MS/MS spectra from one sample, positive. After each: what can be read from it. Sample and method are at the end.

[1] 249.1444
(71.086,525) C5H11+;
(74.024,287) C2H4NO2+;
(88.113,874) C5H14N+;
(98.024,600) C4H4NO2+;
(112.040,448) C5H6NO2+;
(162.040,485) C5H8NO5+;
(168.102,436) C9H14NO2+;
(185.128,547) C9H17N2O2+;
(232.118,999) C10H18NO5+;
(249.144,500) C10H21N2O5+ precursor
-> C10H21N2O5+; most likely C10H20N2O5 as [M+H]+. No structure assigned. CE 27.5.
Chance of each structure for C10H20N2O5 [M+H]+: CCC(C)CNC(=O)C(O)C(O)C(N)C(=O)O (in silico) (0.14); not listed (0.86)

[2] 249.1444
(69.071,297) C5H9+;
(74.024,226) C2H4NO2+;
(86.097,999) C5H12N+;
(104.107,225) C5H14NO+;
(146.045,199) C5H8NO4+;
(167.118,193) C9H15N2O+;
(213.123,185) C10H17N2O3+;
(214.107,240) C10H16NO4+;
(231.134,351) C10H19N2O4+;
(249.144,104) C10H21N2O5+ precursor
-> C10H21N2O5+; most likely C10H20N2O5 as [M+H]+. No structure assigned. Class: Carboxylic acids and derivatives. CE 27.5.

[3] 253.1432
(79.055,247) C6H7+;
(81.071,456) C6H9+;
(93.070,400) C7H9+;
(105.070,251) C8H9+;
(109.065,314) C7H9O+;
(121.065,999) C8H9O+;
(147.117,253) C11H15+;
(199.112,325) C14H15O+;
(217.122,744) C14H17O2+;
(235.133,287) C14H19O3+
-> Composition C14H21O4+; not identified further. CE 27.5.

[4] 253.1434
(79.055,300) C6H7+;
(81.071,528) C6H9+;
(93.070,444) C7H9+;
(98.985,365);
(105.070,291) C8H9+;
(109.065,342) C7H9O+;
(121.065,999) C8H9O+;
(199.112,358) C14H15O+;
(217.122,825) C14H17O2+;
(235.133,322) C14H19O3+
-> Composition C14H21O4+; not identified further. CE 27.5.

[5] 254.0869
(56.966,99);
(61.029,82) C2H5O2+;
(71.013,74) C3H3O2+;
(75.045,172) C3H7O2+;
(103.039,183) C4H7O3+;
(143.002,107);
(159.029,438) C6H7O5+;
(161.012,137);
(219.050,999) C8H11O7+;
(249.027,100)
-> C8H16NO8+; most likely C8H12O8 as [M+NH4]+. No structure assigned. CE 27.5.
Chance of each structure for C8H12O8 [M+NH4]+: COC(=O)C(O)C(O)(C(=O)OC)C(=O)OC (in silico) (0.13); COC(=O)C(O)C(O)(CC(=O)O)C(=O)OC (0.09); not listed (0.78)

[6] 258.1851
(105.070,47) C8H9+;
(129.070,44) C10H9+;
(132.081,45) C9H10N+;
(144.091,35);
(145.089,98);
(146.096,202) C10H12N+;
(160.112,860) C11H14N+;
(161.120,999) C11H15N+•;
(165.078,54);
(258.185,736) C17H24NO+ precursor
-> Composition C17H24NO+; not identified further. CE 27.5.

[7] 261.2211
(67.055,423) C5H7+;
(79.055,599) C6H7+;
(81.071,497) C6H9+;
(93.070,723) C7H9+;
(95.086,371) C7H11+;
(107.086,464) C8H11+;
(121.101,427) C9H13+;
(135.117,342) C10H15+;
(243.211,313) C18H27+;
(261.221,999) C18H29O+ precursor
-> Composition C18H29O+; not identified further. CE 27.5.

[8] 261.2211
(67.055,433) C5H7+;
(79.055,579) C6H7+;
(81.071,502) C6H9+;
(93.070,787) C7H9+;
(95.086,356) C7H11+;
(107.086,489) C8H11+;
(121.101,440) C9H13+;
(135.117,350) C10H15+;
(243.211,321) C18H27+;
(261.221,999) C18H29O+ precursor
-> Composition C18H29O+; not identified further. CE 27.5.

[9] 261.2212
(67.055,385) C5H7+;
(79.055,536) C6H7+;
(81.071,412) C6H9+;
(93.070,678) C7H9+;
(95.086,348) C7H11+;
(107.086,435) C8H11+;
(121.101,406) C9H13+;
(135.117,342) C10H15+;
(243.211,310) C18H27+;
(261.221,999) C18H29O+ precursor
-> Composition C18H29O+; not identified further. CE 27.5.

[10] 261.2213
(67.055,467) C5H7+;
(79.055,586) C6H7+;
(81.071,503) C6H9+;
(93.070,788) C7H9+;
(95.086,372) C7H11+;
(107.086,496) C8H11+;
(121.101,456) C9H13+;
(135.117,344) C10H15+;
(243.211,300) C18H27+;
(261.221,999) C18H29O+ precursor
-> Composition C18H29O+; not identified further. CE 27.5.

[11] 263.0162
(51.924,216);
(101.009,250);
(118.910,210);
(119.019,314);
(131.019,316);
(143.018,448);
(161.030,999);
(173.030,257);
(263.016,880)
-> Unknown. CE 27.5.

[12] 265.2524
(55.055,551) C4H7+;
(67.055,565) C5H7+;
(69.071,809) C5H9+;
(81.071,683) C6H9+;
(83.086,602) C6H11+;
(93.070,422) C7H9+;
(95.086,698) C7H11+;
(121.101,598) C9H13+;
(247.242,430) C18H31+;
(265.252,999) C18H33O+ precursor
-> C18H33O+; most likely C18H34O2 as [M+H-H2O]+. No structure assigned. Class: Fatty Acyls. CE 27.5.

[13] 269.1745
(67.055,828) C5H7+;
(79.055,483) C6H7+;
(81.071,999) C6H9+;
(91.055,378) C7H7+;
(93.070,723) C7H9+;
(95.086,285) C7H11+;
(107.086,342) C8H11+;
(149.133,351) C11H17+;
(159.117,358) C12H15+;
(269.175,558) C15H25O4+ precursor
-> Composition C15H25O4+; not identified further. CE 27.5.

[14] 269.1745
(57.034,384) C3H5O+;
(67.055,827) C5H7+;
(69.071,371) C5H9+;
(79.055,500) C6H7+;
(81.071,999) C6H9+;
(93.070,760) C7H9+;
(95.086,281) C7H11+;
(107.086,420) C8H11+;
(149.133,555) C11H17+;
(269.175,533) C15H25O4+ precursor
-> Composition C15H25O4+; not identified further. CE 27.5.

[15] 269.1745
(57.034,378) C3H5O+;
(67.055,853) C5H7+;
(69.071,308) C5H9+;
(79.055,467) C6H7+;
(81.071,999) C6H9+;
(93.070,712) C7H9+;
(107.086,382) C8H11+;
(121.101,290) C9H13+;
(149.133,517) C11H17+;
(269.174,362) C15H25O4+ precursor
-> Composition C15H25O4+; not identified further. CE 27.5.

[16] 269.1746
(57.034,370) C3H5O+;
(67.055,774) C5H7+;
(69.071,348) C5H9+;
(79.055,493) C6H7+;
(81.071,999) C6H9+;
(93.070,763) C7H9+;
(95.086,356) C7H11+;
(107.086,382) C8H11+;
(149.132,535) C11H17+;
(269.174,370) C15H25O4+ precursor
-> Composition C15H25O4+; not identified further. CE 27.5.

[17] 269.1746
(57.034,280) C3H5O+;
(67.055,732) C5H7+;
(79.055,594) C6H7+;
(81.071,999) C6H9+;
(83.050,348) C5H7O+;
(91.055,333) C7H7+;
(93.070,704) C7H9+;
(95.086,390) C7H11+;
(107.086,282) C8H11+;
(269.174,804) C15H25O4+ precursor
-> Composition C15H25O4+; not identified further. CE 27.5.

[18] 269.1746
(67.055,840) C5H7+;
(69.071,369) C5H9+;
(79.055,450) C6H7+;
(81.071,999) C6H9+;
(91.055,329) C7H7+;
(93.070,764) C7H9+;
(95.086,311) C7H11+;
(107.086,383) C8H11+;
(149.133,359) C11H17+;
(269.174,462) C15H25O4+ precursor
-> Composition C15H25O4+; not identified further. CE 27.5.

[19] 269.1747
(57.034,358) C3H5O+;
(67.055,748) C5H7+;
(69.071,344) C5H9+;
(79.055,431) C6H7+;
(81.071,999) C6H9+;
(93.070,730) C7H9+;
(107.086,382) C8H11+;
(121.101,255) C9H13+;
(149.133,490) C11H17+;
(269.175,366) C15H25O4+ precursor
-> Composition C15H25O4+; not identified further. CE 27.5.

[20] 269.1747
(57.034,285) C3H5O+;
(67.055,768) C5H7+;
(69.071,323) C5H9+;
(79.055,373) C6H7+;
(81.071,999) C6H9+;
(93.070,621) C7H9+;
(95.086,280) C7H11+;
(107.086,287) C8H11+;
(149.133,347) C11H17+;
(269.174,475) C15H25O4+ precursor
-> Composition C15H25O4+; not identified further. CE 27.5.

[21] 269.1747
(67.055,893) C5H7+;
(79.055,548) C6H7+;
(81.071,999) C6H9+;
(91.055,477) C7H7+;
(93.070,769) C7H9+;
(95.086,339) C7H11+;
(107.086,347) C8H11+;
(149.133,447) C11H17+;
(159.117,417) C12H15+;
(269.175,782) C15H25O4+ precursor
-> Composition C15H25O4+; not identified further. CE 27.5.

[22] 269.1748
(57.034,353) C3H5O+;
(67.055,813) C5H7+;
(69.071,325) C5H9+;
(79.055,467) C6H7+;
(81.071,999) C6H9+;
(93.070,738) C7H9+;
(95.086,288) C7H11+;
(107.086,392) C8H11+;
(149.133,487) C11H17+;
(269.175,398) C15H25O4+ precursor
-> Composition C15H25O4+; not identified further. CE 27.5.

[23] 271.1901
(55.055,431) C4H7+;
(57.034,311) C3H5O+;
(67.055,624) C5H7+;
(69.071,380) C5H9+;
(79.055,238) C6H7+;
(81.071,930) C6H9+;
(83.086,238) C6H11+;
(95.086,999) C7H11+;
(161.132,288) C12H17+;
(271.190,647) C15H27O4+ precursor
-> Composition C15H27O4+; not identified further. CE 27.5.

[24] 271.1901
(55.055,460) C4H7+;
(57.034,330) C3H5O+;
(67.055,563) C5H7+;
(69.071,327) C5H9+;
(79.055,284) C6H7+;
(81.071,908) C6H9+;
(95.086,999) C7H11+;
(119.086,257) C9H11+;
(161.132,292) C12H17+;
(271.190,548) C15H27O4+ precursor
-> Composition C15H27O4+; not identified further. CE 27.5.

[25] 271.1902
(55.055,449) C4H7+;
(57.034,299) C3H5O+;
(67.055,567) C5H7+;
(69.071,316) C5H9+;
(81.071,939) C6H9+;
(93.070,262) C7H9+;
(95.086,999) C7H11+;
(119.086,267) C9H11+;
(161.133,298) C12H17+;
(271.190,611) C15H27O4+ precursor
-> Composition C15H27O4+; not identified further. CE 27.5.

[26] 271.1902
(55.055,441) C4H7+;
(57.034,321) C3H5O+;
(67.055,625) C5H7+;
(69.071,395) C5H9+;
(79.055,262) C6H7+;
(81.070,854) C6H9+;
(95.086,999) C7H11+;
(119.086,250) C9H11+;
(161.133,233) C12H17+;
(271.191,478) C15H27O4+ precursor
-> Composition C15H27O4+; not identified further. CE 27.5.

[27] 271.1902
(55.055,384) C4H7+;
(57.034,288) C3H5O+;
(67.055,529) C5H7+;
(69.071,316) C5H9+;
(79.055,256) C6H7+;
(81.071,944) C6H9+;
(95.086,999) C7H11+;
(119.086,227) C9H11+;
(161.132,288) C12H17+;
(271.190,687) C15H27O4+ precursor
-> Composition C15H27O4+; not identified further. CE 27.5.

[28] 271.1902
(55.055,386) C4H7+;
(57.034,274) C3H5O+;
(67.055,539) C5H7+;
(69.071,314) C5H9+;
(79.055,233) C6H7+;
(81.071,871) C6H9+;
(83.086,254) C6H11+;
(95.086,999) C7H11+;
(161.133,283) C12H17+;
(271.190,638) C15H27O4+ precursor
-> Composition C15H27O4+; not identified further. CE 27.5.

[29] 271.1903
(55.055,367) C4H7+;
(57.034,285) C3H5O+;
(67.055,563) C5H7+;
(69.071,338) C5H9+;
(81.071,854) C6H9+;
(93.070,267) C7H9+;
(95.086,999) C7H11+;
(119.086,245) C9H11+;
(161.133,331) C12H17+;
(271.190,592) C15H27O4+ precursor
-> Composition C15H27O4+; not identified further. CE 27.5.

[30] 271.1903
(55.055,403) C4H7+;
(57.034,275) C3H5O+;
(67.055,534) C5H7+;
(69.071,309) C5H9+;
(79.055,236) C6H7+;
(81.071,866) C6H9+;
(95.086,999) C7H11+;
(119.086,238) C9H11+;
(161.133,302) C12H17+;
(271.190,631) C15H27O4+ precursor
-> Composition C15H27O4+; not identified further. CE 27.5.

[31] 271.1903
(55.055,466) C4H7+;
(57.034,330) C3H5O+;
(67.055,639) C5H7+;
(69.071,333) C5H9+;
(79.055,271) C6H7+;
(81.071,938) C6H9+;
(91.055,240) C7H7+;
(93.070,252) C7H9+;
(95.086,999) C7H11+;
(271.190,362) C15H27O4+ precursor
-> Composition C15H27O4+; not identified further. CE 27.5.

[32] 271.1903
(55.055,389) C4H7+;
(57.034,306) C3H5O+;
(67.055,689) C5H7+;
(69.071,327) C5H9+;
(79.055,236) C6H7+;
(81.071,994) C6H9+;
(93.070,232) C7H9+;
(95.086,999) C7H11+;
(161.132,242) C12H17+;
(271.190,578) C15H27O4+ precursor
-> Composition C15H27O4+; not identified further. CE 27.5.

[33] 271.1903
(55.055,380) C4H7+;
(57.034,262) C3H5O+;
(67.055,518) C5H7+;
(69.071,304) C5H9+;
(79.055,242) C6H7+;
(81.071,817) C6H9+;
(95.086,999) C7H11+;
(119.086,269) C9H11+;
(161.133,271) C12H17+;
(271.190,514) C15H27O4+ precursor
-> Composition C15H27O4+; not identified further. CE 27.5.

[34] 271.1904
(55.055,402) C4H7+;
(57.034,294) C3H5O+;
(67.055,585) C5H7+;
(69.071,325) C5H9+;
(79.055,250) C6H7+;
(81.071,877) C6H9+;
(95.086,999) C7H11+;
(119.086,274) C9H11+;
(161.133,266) C12H17+;
(271.190,579) C15H27O4+ precursor
-> Composition C15H27O4+; not identified further. CE 27.5.

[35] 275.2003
(67.055,212) C5H7+;
(79.055,212) C6H7+;
(81.070,271) C6H9+;
(91.055,381) C7H7+;
(93.070,215) C7H9+;
(105.070,495) C8H9+;
(119.086,305) C9H11+;
(133.101,333) C10H13+;
(147.117,212) C11H15+;
(275.201,999) C18H27O2+ precursor
-> Composition C18H27O2+; not identified further. Class: Fatty Acyls. CE 27.5.

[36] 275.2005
(79.055,175) C6H7+;
(81.071,167) C6H9+;
(91.055,447) C7H7+;
(93.070,162) C7H9+;
(105.070,647) C8H9+;
(119.086,311) C9H11+;
(133.101,424) C10H13+;
(145.101,160) C11H13+;
(147.117,230) C11H15+;
(275.201,999) C18H27O2+ precursor
-> Composition C18H27O2+; not identified further. Class: Fatty Acyls. CE 27.5.

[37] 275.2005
(67.055,222) C5H7+;
(79.055,196) C6H7+;
(81.071,227) C6H9+;
(91.055,390) C7H7+;
(93.070,234) C7H9+;
(105.070,497) C8H9+;
(119.086,323) C9H11+;
(133.101,313) C10H13+;
(147.117,201) C11H15+;
(275.201,999) C18H27O2+ precursor
-> Composition C18H27O2+; not identified further. Class: Fatty Acyls. CE 27.5.

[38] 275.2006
(67.055,358) C5H7+;
(79.055,482) C6H7+;
(91.055,430) C7H7+;
(93.070,283) C7H9+;
(105.070,527) C8H9+;
(107.086,283) C8H11+;
(119.086,324) C9H11+;
(133.101,307) C10H13+;
(149.096,457) C10H13O+;
(275.201,999) C18H27O2+ precursor
-> Composition C18H27O2+; not identified further. Class: Fatty Acyls. CE 27.5.

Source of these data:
Source given for the study: Hemerocallis fulva
Instrument: Q Exactive
Project: Reference metabolome of Hemerocallis fulva, several tissues, redundant spectra removed
